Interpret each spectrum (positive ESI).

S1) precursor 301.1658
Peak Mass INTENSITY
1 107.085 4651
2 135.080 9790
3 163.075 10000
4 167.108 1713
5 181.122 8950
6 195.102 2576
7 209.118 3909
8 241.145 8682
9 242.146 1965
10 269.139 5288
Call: Likely formula C15H24O6 ([M+H]+, ion C15H25O6+). tR 331 s.
Peak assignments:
  269.139 C14H21O5+ loss of CH4O
  195.102 C11H15O3+
  181.122 C11H17O2+
  163.075 C10H11O2+
  135.080 C9H11O+
  107.085 C8H11+

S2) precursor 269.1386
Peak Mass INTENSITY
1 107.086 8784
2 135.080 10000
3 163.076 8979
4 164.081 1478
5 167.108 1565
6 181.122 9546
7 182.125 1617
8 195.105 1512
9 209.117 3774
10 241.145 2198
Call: Ion formula C14H21O5+; adduct and structure open. tR 332 s.
Peak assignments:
  209.117 C12H17O3+ loss of C2H4O2
  181.122 C11H17O2+ loss of C3H4O3
  163.076 C10H11O2+
  135.080 C9H11O+
  107.086 C8H11+

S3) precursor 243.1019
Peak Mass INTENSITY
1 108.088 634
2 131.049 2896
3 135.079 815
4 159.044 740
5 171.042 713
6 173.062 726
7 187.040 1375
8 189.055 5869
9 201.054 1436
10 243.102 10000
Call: Ion formula C15H15O3+; adduct and structure open. Class: Coumarins and derivatives. tR 332 s.
Peak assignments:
  243.102 precursor
  201.054 C12H9O3+ loss of C3H6
  189.055 C11H9O3+ loss of C4H6
  187.040 C11H7O3+ loss of C4H8
  159.044 C10H7O2+ loss of C5H8O
  131.049 C9H7O+

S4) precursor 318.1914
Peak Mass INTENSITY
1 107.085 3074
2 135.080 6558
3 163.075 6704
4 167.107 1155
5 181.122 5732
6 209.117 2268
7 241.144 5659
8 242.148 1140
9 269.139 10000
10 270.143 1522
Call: Likely formula C15H24O6 ([M+NH4]+, ion C15H28NO6+). tR 332 s.
Peak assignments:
  269.139 C14H21O5+ loss of CH7NO
  241.144 C13H21O4+ loss of C2H7NO2
  209.117 C12H17O3+
  181.122 C11H17O2+
  167.107 C10H15O2+
  163.075 C10H11O2+
  135.080 C9H11O+
  107.085 C8H11+

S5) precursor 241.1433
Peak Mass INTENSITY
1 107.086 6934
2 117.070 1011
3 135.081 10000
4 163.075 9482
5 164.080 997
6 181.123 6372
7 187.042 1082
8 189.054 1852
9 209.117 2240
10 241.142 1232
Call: Likely formula C13H20O4 ([M+H]+, ion C13H21O4+). tR 333 s.
Peak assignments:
  241.142 precursor
  209.117 C12H17O3+ loss of CH4O
  181.123 C11H17O2+ loss of C2H4O2
  163.075 C10H11O2+ loss of C3H10O2
  135.081 C9H11O+
  117.070 C9H9+
  107.086 C8H11+

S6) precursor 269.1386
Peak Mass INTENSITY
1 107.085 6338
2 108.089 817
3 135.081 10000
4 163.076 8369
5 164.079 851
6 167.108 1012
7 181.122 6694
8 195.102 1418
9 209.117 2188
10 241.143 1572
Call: Ion formula C14H21O5+; adduct and structure open. tR 334 s.
Peak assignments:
  241.143 C13H21O4+ loss of CO
  209.117 C12H17O3+ loss of C2H4O2
  195.102 C11H15O3+ loss of C3H6O2
  181.122 C11H17O2+ loss of C3H4O3
  163.076 C10H11O2+
  135.081 C9H11O+
  107.085 C8H11+

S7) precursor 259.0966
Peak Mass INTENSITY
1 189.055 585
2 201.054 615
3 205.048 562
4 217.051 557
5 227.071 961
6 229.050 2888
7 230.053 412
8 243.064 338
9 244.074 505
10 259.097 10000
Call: Likely formula C15H14O4 ([M+H]+, ion C15H15O4+). tR 335 s.
Candidates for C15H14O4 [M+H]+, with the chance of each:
  Xanthoxyletin, COc1c2c(cc3oc(=O)ccc13)OC(C)(C)C=C2 24%
  5-Methoxyseselin, COc1cc2c(c3oc(=O)ccc13)C=CC(C)(C)O2 7%
  other 69%
Peak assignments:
  259.097 precursor
  244.074 C14H12O4+•
  243.064 C14H11O4+ loss of CH4
  229.050 C13H9O4+ loss of C2H6
  227.071 C14H11O3+ loss of CH4O
  205.048 C11H9O4+ loss of C4H6
  201.054 C12H9O3+ loss of C3H6O
  189.055 C11H9O3+ loss of C4H6O

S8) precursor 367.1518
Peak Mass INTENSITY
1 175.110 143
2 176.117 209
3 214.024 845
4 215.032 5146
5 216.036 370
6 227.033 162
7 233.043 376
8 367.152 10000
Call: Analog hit: 7-[(2E,5E)-7-hydroxy-3,7-dimethylocta-2,5-dienoxy]chromen-2-one | CC(=CCOc1ccc2ccc(=O)oc2c1)CC=CC(C)(C)O | [M+Na]+ | delta +30.0106 | +CH2O. Ion C20H24NaO5+, neutral C20H24O5. tR 337 s.
Peak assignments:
  367.152 precursor
  233.043 C10H10NaO5+
  215.032 C10H8NaO4+
  214.024 C10H7NaO4+•

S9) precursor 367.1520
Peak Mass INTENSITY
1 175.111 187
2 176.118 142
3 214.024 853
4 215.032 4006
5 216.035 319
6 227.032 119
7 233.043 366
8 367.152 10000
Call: Likely formula C20H24O5 ([M+Na]+, ion C20H24NaO5+). tR 338 s.
Candidates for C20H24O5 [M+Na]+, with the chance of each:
  COc1cc2ccc(=O)oc2cc1OCC=C(C)CCC=C(C)CO 8%
  C=C(C)C(O)CCC(C)=CCOc1cc2oc(=O)ccc2cc1OC 4%
  COc1c(OCC=C(C)CCC2OC2(C)C)ccc2ccc(=O)oc12 3%
  other 85%
Peak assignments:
  367.152 precursor
  233.043 C10H10NaO5+
  215.032 C10H8NaO4+
  214.024 C10H7NaO4+•
  175.111 C12H15O+

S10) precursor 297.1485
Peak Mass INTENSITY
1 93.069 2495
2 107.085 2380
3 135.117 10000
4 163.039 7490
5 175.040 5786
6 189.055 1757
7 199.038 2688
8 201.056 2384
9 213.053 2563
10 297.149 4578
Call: Ion formula C19H21O3+; adduct and structure open. Class: Prenol lipids. tR 343 s.
Peak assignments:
  297.149 precursor
  213.053 C13H9O3+ loss of C6H12
  199.038 C12H7O3+ loss of C7H14
  189.055 C11H9O3+
  175.040 C10H7O3+
  163.039 C9H7O3+
  135.117 C10H15+
  107.085 C8H11+
  93.069 C7H9+

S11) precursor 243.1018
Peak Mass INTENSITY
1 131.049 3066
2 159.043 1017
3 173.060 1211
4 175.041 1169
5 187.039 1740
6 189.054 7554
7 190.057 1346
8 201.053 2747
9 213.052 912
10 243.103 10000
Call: Ion formula C15H15O3+; adduct and structure open. Class: Coumarins and derivatives. tR 344 s.
Peak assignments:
  243.103 precursor
  189.054 C11H9O3+ loss of C4H6
  187.039 C11H7O3+ loss of C4H8
  173.060 C11H9O2+ loss of C4H6O
  159.043 C10H7O2+ loss of C5H8O
  131.049 C9H7O+

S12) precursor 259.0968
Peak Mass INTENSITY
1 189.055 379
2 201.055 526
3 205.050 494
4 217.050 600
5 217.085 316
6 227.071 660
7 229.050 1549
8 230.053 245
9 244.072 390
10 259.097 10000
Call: Ion formula C15H15O4+; adduct and structure open. Class: Coumarins and derivatives. tR 345 s.
Peak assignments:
  259.097 precursor
  244.072 C14H12O4+•
  229.050 C13H9O4+ loss of C2H6
  227.071 C14H11O3+ loss of CH4O
  217.050 C12H9O4+ loss of C3H6
  205.050 C11H9O4+ loss of C4H6
  201.055 C12H9O3+ loss of C3H6O
  189.055 C11H9O3+ loss of C4H6O

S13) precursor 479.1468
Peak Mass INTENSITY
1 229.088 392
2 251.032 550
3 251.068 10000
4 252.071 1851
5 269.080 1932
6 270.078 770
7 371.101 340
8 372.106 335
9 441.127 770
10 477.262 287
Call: Ion formula C28H24NaO6+; adduct and structure open. tR 345 s.
Peak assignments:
  269.080 C16H13O4+
  251.068 C14H12NaO3+
  251.032 C13H8NaO4+

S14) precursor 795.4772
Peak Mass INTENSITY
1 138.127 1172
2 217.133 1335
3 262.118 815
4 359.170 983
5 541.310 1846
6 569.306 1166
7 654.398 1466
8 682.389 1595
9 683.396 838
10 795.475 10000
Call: C41H62N8O8, [M+H]+: CC(C)CC1NC(=O)CNC(=O)CNC(=O)C(Cc2ccccc2)NC(=O)C2CCCN2C(=O)C2CCCN2C(=O)C(CC(C)C)NC(=O)C(CC(C)C)NC1=O or an isomer (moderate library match). tR 346 s.
Peak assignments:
  795.475 precursor
  683.396 C35H53N7O7+•
  682.389 C35H52N7O7+
  217.133 C13H17N2O+
  138.127 C9H16N+

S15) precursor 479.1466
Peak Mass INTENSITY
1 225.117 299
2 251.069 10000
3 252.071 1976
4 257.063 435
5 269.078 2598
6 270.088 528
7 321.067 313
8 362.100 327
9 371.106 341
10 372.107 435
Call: Ion formula C28H24NaO6+; adduct and structure open. Class: Coumarins and derivatives. tR 346 s.
Peak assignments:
  269.078 C14H14NaO4+
  251.069 C16H11O3+

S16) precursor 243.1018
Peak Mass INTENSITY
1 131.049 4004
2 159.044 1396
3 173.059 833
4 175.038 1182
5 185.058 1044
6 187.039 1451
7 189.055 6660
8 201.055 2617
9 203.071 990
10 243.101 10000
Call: Ion formula C15H15O3+; adduct and structure open. tR 347 s.
Peak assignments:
  243.101 precursor
  203.071 C12H11O3+ loss of C3H4
  189.055 C11H9O3+ loss of C4H6
  187.039 C11H7O3+ loss of C4H8
  175.038 C10H7O3+ loss of C5H8
  173.059 C11H9O2+ loss of C4H6O
  159.044 C10H7O2+ loss of C5H8O
  131.049 C9H7O+

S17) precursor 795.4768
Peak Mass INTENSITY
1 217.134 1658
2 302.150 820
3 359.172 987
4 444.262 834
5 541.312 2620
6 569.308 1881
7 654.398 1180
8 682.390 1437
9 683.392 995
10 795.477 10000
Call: Level 3: C41H62N8O8 | [M+H]+ | CC(C)CC1NC(=O)CNC(=O)CNC(=O)C(Cc2ccccc2)NC(=O)C2CCCN2C(=O)C2CCCN2C(=O)C(CC(C)C)NC(=O)C(CC(C)C)NC1=O or isomer. tR 348 s.
Peak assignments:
  795.477 precursor
  683.392 C39H51N6O5+
  682.390 C35H52N7O7+
  541.312 C28H41N6O5+
  302.150 C16H20N3O3+
  217.134 C13H17N2O+

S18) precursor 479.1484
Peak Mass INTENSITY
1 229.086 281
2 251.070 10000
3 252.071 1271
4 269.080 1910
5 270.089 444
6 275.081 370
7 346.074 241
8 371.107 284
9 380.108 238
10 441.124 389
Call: Ion formula C28H24NaO6+; adduct and structure open. Class: Coumarins and derivatives. tR 352 s.
Peak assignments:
  269.080 C16H13O4+
  251.070 C16H11O3+

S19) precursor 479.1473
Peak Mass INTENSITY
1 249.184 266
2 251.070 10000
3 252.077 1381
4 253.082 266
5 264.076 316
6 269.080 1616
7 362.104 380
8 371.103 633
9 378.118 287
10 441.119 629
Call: Ion formula C28H24NaO6+; adduct and structure open. Class: Coumarins and derivatives. tR 353 s.
Peak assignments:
  371.103 C25H16NaO2+
  269.080 C16H13O4+
  252.077 C16H12O3+•
  251.070 C16H11O3+

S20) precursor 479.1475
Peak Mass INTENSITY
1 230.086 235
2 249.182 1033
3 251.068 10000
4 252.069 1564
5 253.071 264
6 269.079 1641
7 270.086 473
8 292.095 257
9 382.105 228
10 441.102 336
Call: Ion formula C28H24NaO6+; adduct and structure open. tR 354 s.
Peak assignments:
  269.079 C14H14NaO4+
  251.068 C14H12NaO3+

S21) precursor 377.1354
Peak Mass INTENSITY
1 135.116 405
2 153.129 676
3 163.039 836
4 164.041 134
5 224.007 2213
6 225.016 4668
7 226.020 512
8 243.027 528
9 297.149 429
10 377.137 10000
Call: Likely formula C21H22O5 ([M+Na]+, ion C21H22NaO5+). Class: Coumarins and derivatives. tR 370 s.
Candidates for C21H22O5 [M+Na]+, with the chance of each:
  CC(=CCOc1c2occc2cc2ccc(=O)oc12)CCC1OC1(C)C 7%
  Epoxybergamottin, CC(=CCOc1c2ccoc2cc2oc(=O)ccc12)CCC1OC1(C)C 7%
  Lansiumarin C, C=C(C)C(O)CCC(C)=CCOc1c2occc2cc2ccc(=O)oc12 5%
  CC(=CCOc1c2occc2cc2ccc(=O)oc12)CCCC1(C)CO1 3%
  CC=C(COc1c2ccoc2cc2oc(=O)ccc12)CC(O)C=C(C)C 3%
  other 75%
Peak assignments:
  377.137 precursor
  297.149 C19H21O3+ loss of C2HNaO2
  243.027 C11H8NaO5+
  225.016 C11H6NaO4+
  163.039 C9H7O3+
  135.116 C10H15+

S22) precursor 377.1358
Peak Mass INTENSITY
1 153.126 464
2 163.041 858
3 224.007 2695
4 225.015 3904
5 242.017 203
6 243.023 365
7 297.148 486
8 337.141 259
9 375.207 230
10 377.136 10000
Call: Likely formula C21H22O5 ([M+Na]+, ion C21H22NaO5+). tR 371 s.
Candidates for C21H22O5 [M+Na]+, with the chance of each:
  CC(=CCOc1c2occc2cc2ccc(=O)oc12)CCC1OC1(C)C 7%
  Epoxybergamottin, CC(=CCOc1c2ccoc2cc2oc(=O)ccc12)CCC1OC1(C)C 7%
  Lansiumarin C, C=C(C)C(O)CCC(C)=CCOc1c2occc2cc2ccc(=O)oc12 5%
  CC(=CCOc1c2occc2cc2ccc(=O)oc12)CCCC1(C)CO1 3%
  CC=C(COc1c2ccoc2cc2oc(=O)ccc12)CC(O)C=C(C)C 3%
  other 75%
Peak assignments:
  377.136 precursor
  297.148 C19H21O3+ loss of C2HNaO2
  225.015 C11H6NaO4+

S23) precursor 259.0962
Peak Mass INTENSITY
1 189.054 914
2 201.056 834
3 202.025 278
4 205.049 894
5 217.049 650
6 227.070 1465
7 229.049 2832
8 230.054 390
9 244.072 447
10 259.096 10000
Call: Ion formula C15H15O4+; adduct and structure open. tR 378 s.
Peak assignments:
  259.096 precursor
  244.072 C14H12O4+•
  229.049 C13H9O4+ loss of C2H6
  227.070 C14H11O3+ loss of CH4O
  217.049 C12H9O4+ loss of C3H6
  205.049 C11H9O4+ loss of C4H6
  189.054 C11H9O3+ loss of C4H6O

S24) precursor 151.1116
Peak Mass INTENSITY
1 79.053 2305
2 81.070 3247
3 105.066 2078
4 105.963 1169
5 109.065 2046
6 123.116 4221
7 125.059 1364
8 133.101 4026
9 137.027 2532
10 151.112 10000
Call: Ion formula C10H15O+; adduct and structure open. tR 378 s.
Peak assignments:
  151.112 precursor
  133.101 C10H13+ loss of H2O
  123.116 C9H15+ loss of CO
  109.065 C7H9O+ loss of C3H6
  81.070 C6H9+ loss of C4H6O
  79.053 C6H7+ loss of C4H8O

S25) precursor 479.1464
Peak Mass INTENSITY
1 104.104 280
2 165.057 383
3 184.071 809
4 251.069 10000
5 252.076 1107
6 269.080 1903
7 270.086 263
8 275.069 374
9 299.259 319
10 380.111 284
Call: Ion formula C28H24NaO6+; adduct and structure open. tR 386 s.
Peak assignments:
  269.080 C16H13O4+
  251.069 C16H11O3+

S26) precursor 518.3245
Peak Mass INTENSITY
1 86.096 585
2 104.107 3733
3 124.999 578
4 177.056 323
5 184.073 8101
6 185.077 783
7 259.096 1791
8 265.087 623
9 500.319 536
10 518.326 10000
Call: [M+H]+ of LPC 18:3, C26H48NO7P (rule-based lipid annotation). The chain is known only by its carbons and double bonds. tR 390 s.
Peak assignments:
  518.326 precursor
  259.096 C15H15O4+
  184.073 C5H15NO4P+
  124.999 C2H6O4P+
  104.107 C5H14NO+
  86.096 C5H12N+

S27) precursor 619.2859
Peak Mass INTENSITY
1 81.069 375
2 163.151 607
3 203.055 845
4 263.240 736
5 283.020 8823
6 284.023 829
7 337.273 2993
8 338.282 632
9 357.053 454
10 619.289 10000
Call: Unknown. tR 391 s.

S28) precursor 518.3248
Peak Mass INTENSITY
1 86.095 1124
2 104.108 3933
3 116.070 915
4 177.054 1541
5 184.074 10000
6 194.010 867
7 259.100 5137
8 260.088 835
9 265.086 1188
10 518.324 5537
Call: Fragments are those of a lysophosphatidylcholine. Mass fits LPC 18:3, C26H48NO7P, as [M+H]+. Double-bond position and branching are not determined. tR 391 s.
Peak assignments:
  518.324 precursor
  184.074 C5H15NO4P+
  177.054 C10H9O3+
  116.070 C5H10NO2+

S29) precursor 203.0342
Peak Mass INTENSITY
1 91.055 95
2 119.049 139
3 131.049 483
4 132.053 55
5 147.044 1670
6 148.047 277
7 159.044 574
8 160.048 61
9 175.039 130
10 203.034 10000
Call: Likely formula C11H6O4 ([M+H]+, ion C11H7O4+). tR 396 s.
Candidates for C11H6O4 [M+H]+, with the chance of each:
  Xanthotoxol, O=c1ccc2cc3ccoc3c(O)c2o1 30%
  Bergaptol, O=c1ccc2c(O)c3ccoc3cc2o1 8%
  other 62%
Peak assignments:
  203.034 precursor
  175.039 C10H7O3+ loss of CO
  159.044 C10H7O2+ loss of CO2
  147.044 C9H7O2+ loss of C2O2
  131.049 C9H7O+ loss of C2O3
  119.049 C8H7O+ loss of C3O3

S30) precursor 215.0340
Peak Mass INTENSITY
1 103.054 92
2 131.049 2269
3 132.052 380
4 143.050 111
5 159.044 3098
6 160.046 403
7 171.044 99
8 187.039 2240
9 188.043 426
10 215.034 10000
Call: Ion formula C12H7O4+; adduct and structure open. tR 398 s.
Peak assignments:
  215.034 precursor
  187.039 C11H7O3+ loss of CO
  159.044 C10H7O2+ loss of C2O2
  131.049 C9H7O+ loss of C3O3

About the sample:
Sample origin: Citrus sinensis
Instrument: maXis 4G
Preparation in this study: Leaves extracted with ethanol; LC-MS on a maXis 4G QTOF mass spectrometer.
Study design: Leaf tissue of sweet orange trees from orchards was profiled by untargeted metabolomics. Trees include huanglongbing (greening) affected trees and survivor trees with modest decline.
Extract: ethanol
Method: maXis 4G LC-MS
Material: leaf
Project: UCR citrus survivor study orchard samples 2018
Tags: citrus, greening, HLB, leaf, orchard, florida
